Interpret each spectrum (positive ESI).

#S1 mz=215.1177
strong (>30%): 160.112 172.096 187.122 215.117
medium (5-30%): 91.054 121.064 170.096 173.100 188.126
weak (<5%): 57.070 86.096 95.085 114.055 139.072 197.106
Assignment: Composition C13H15N2O+; not identified further. Eluted at 182 s.

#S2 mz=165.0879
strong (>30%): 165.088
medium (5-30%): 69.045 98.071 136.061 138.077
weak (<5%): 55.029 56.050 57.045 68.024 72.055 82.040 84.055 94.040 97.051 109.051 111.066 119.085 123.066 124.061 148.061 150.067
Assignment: Fragment formulas: 138.077 C5H8N5+, 136.061 C5H6N5+, 123.066 C5H7N4+, 111.066 C4H7N4+, 98.071 C4H8N3+, 69.045 C3H5N2+. Composition C6H9N6+; not identified further. Possibly formed in the source. Eluted at 184 s.

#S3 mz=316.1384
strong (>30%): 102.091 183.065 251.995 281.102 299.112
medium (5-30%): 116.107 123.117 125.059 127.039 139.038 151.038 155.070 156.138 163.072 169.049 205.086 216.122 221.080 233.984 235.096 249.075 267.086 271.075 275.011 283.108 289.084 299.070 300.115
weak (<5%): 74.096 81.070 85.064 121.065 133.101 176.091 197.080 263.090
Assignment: Composition C14H22NO7+; not identified further. Eluted at 192 s.

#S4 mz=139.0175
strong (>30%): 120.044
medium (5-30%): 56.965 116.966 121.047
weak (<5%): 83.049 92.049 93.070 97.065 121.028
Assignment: Not annotated. Eluted at 195 s.

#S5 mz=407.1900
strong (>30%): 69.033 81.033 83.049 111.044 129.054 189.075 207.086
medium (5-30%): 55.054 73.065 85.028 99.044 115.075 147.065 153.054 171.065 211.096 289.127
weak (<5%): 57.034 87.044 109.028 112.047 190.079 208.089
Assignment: Peaks explained: 207.086 C8H15O6+, 189.075 C8H13O5+, 111.044 C6H7O2+. Composition C18H31O10+; not identified further. Eluted at 199 s.

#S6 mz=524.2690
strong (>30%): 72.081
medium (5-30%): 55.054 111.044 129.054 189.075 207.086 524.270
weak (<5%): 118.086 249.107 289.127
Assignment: Formula only (level 4): ion C23H42NO12+; adduct uncertain. Eluted at 200 s.

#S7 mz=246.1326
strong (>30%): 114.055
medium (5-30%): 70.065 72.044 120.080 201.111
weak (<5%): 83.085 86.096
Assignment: Fragments: 114.055 C5H8NO2+, 72.044 C3H6NO+. Composition C11H20NO5+; not identified further. Likely class: Carboxylic acids and derivatives. Eluted at 205 s.

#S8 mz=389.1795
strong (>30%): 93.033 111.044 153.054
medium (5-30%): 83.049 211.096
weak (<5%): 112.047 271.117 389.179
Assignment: Composition C18H29O9+; not identified further. Eluted at 207 s.

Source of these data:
Organism or sample type: Alternaria
Instrument: Q Exactive
Study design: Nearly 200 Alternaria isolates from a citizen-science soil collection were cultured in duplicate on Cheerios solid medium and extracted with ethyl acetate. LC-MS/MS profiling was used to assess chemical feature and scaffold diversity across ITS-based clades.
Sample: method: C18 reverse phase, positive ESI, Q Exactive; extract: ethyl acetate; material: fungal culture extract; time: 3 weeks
Dataset: Chemical and Genetic Fungal Diversity
Tags: LCMS, ALTERNARIA
